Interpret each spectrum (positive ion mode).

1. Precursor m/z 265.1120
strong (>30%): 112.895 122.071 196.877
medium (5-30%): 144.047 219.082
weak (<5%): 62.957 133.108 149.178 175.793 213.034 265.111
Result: Composition C12H17N4OS+; not identified further. Class: Diazines.

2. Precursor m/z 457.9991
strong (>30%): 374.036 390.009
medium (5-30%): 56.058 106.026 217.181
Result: Unknown.

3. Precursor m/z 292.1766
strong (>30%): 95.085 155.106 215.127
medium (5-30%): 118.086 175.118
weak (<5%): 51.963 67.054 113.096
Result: C13H26NO6+; most likely C13H22O6 as [M+NH4]+. No structure assigned. Class: Carboxylic acids and derivatives.

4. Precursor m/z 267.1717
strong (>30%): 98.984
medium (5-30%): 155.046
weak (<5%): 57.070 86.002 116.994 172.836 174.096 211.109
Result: Best structure, with high confidence: Tributyl phosphate, CCCCOP(=O)(OCCCC)OCCCC (C12H27O4P, [M+H]+). Class: Organic phosphoric acids and derivatives.
Possible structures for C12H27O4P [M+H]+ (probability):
Tributyl phosphate, CCCCOP(=O)(OCCCC)OCCCC: 0.91
something else: 0.09

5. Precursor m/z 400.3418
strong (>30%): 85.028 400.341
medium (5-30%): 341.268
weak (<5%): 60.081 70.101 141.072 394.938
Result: Fragments are those of a acylcarnitine. Mass fits CAR 16:0, C23H45NO4, as [M+H]+. The spectrum gives chain length, not branching or attachment site.

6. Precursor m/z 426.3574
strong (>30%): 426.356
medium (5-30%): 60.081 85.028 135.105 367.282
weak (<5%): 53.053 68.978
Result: Level 3: CAR 18:1 | C25H47NO4 | [M+H]+.

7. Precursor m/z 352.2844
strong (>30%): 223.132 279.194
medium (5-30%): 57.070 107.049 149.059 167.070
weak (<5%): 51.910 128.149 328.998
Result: C21H38NO3+; most likely C21H34O3 as [M+NH4]+. No structure assigned.
Possible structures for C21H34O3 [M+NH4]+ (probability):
butyl 3-(3,5-ditert-butyl-4-hydroxyphenyl)propanoate, CCCCOC(=O)CCc1cc(C(C)(C)C)c(O)c(C(C)(C)C)c1: 0.36
CC(C)COC(=O)CCc1cc(C(C)(C)C)c(O)c(C(C)(C)C)c1: 0.04
something else: 0.60

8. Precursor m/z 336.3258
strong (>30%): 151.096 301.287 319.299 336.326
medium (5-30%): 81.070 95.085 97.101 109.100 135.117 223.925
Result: Composition C22H42NO+; not identified further.

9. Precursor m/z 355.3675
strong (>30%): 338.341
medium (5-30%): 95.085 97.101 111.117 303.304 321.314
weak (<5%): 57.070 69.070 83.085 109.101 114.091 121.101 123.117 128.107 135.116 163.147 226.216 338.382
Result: Ion formula probably C22H47N2O+.

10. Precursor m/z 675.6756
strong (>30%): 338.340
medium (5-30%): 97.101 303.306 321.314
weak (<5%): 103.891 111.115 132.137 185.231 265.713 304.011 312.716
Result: Composition C44H87N2O2+; not identified further.

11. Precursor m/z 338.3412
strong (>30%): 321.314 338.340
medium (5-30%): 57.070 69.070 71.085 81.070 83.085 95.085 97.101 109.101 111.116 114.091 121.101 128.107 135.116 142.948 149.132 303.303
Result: FA 22:1 amide, C22H43NO, [M+H]+ (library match). (fatty acid amide).

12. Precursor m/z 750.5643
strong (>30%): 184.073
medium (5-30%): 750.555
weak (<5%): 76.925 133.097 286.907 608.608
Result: Composition C40H81NO9P+; not identified further. Class: Glycerophospholipids.
Possible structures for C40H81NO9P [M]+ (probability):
CCCCCCCCCCCCCCCC(=O)OC(C(=O)CCCCCCCCCCCCCCC)C(COP(=O)(O)OCC[N+](C)(C)C)OO: 0.24
something else: 0.76

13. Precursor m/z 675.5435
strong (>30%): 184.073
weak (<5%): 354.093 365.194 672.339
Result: Lipid SM 32:1;O2 (C37H75N2O6P, [M+H]+); chains and positions are not fixed.

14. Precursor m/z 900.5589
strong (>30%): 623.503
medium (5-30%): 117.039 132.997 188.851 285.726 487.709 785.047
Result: phosphatidylinositol; PI 38:6; C47H79O13P; [M+NH4]+.

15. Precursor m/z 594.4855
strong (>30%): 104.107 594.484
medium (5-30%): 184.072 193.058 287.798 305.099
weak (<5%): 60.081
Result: Composition C32H69NO6P+; not identified further. Class: Glycerophospholipids.

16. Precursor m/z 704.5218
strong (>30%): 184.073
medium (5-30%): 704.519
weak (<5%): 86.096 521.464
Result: C38H75NO8P+; most likely C38H74NO8P as [M+H]+. No structure assigned. Class: Glycerophospholipids.

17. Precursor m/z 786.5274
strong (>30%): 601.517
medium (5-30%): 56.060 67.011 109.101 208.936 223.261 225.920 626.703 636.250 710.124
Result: [M+H]+ of PS 36:3, C42H76NO10P (rule-based lipid annotation).

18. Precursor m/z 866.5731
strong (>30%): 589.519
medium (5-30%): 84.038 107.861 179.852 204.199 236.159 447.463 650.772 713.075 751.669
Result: Level 3: PI 35:2 | C44H81O13P | [M+NH4]+.

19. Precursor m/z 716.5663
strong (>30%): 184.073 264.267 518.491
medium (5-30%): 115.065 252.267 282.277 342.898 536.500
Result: Formula C40H77NO9 ([M+H]+), rings plus double bonds: 3. No structure assigned.

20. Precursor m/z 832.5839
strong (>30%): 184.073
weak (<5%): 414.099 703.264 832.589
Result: C48H83NO8P+; most likely C48H82NO8P as [M+H]+. No structure assigned. Class: Glycerophospholipids.

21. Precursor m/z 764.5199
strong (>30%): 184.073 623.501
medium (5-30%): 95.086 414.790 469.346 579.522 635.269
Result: Composition C43H75NO8P+; not identified further. Class: Glycerophospholipids.

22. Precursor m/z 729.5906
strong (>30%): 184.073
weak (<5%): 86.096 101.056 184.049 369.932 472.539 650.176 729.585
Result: [M+H]+ of SM 36:2;O2, C41H81N2O6P (rule-based lipid annotation).

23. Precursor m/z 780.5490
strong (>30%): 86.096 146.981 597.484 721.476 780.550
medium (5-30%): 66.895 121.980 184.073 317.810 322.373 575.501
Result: C42H80NNaO8P+; most likely C42H80NO8P as [M+Na]+. No structure assigned. Class: Glycerophospholipids.

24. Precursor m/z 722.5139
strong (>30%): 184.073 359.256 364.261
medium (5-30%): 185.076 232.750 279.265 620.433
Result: Composition C41H73NO7P+; not identified further. Class: Glycerophospholipids.

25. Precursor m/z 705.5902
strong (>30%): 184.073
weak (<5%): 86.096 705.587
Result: Composition C39H82N2O6P+; not identified further. Class: Sphingolipids.

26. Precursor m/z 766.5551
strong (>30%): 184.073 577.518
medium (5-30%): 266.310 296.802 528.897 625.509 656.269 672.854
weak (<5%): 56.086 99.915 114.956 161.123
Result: Formula only (level 4): ion C40H81NO10P+; adduct uncertain.

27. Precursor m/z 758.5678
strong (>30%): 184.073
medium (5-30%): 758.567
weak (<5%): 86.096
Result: C42H81NO8P+; most likely C42H80NO8P as [M+H]+. No structure assigned. Class: Glycerophospholipids.

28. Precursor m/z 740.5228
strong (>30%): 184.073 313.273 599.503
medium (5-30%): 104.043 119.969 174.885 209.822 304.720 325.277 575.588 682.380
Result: Composition C41H75NO8P+; not identified further. Class: Glycerophospholipids.

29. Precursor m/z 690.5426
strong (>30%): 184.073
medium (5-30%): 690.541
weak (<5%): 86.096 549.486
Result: C38H77NO7P+; most likely C38H76NO7P as [M+H]+. No structure assigned. Class: Glycerophospholipids.

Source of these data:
Organism: Homo sapiens
Acquired on: Thermo Q Exactive Orbitrap
Preparation in this study: Monophasic extraction of cell plates with butanol-methanol 1:1; reversed-phase Acquity CSH C18 (100 x 2.1 mm, 1.7 um) on Q Exactive Orbitrap, positive mode.
Genotype: THEM6 overexpression
Strain: CWR22res
Extract: butanol-methanol 1:1
Material: prostate cancer cells
Run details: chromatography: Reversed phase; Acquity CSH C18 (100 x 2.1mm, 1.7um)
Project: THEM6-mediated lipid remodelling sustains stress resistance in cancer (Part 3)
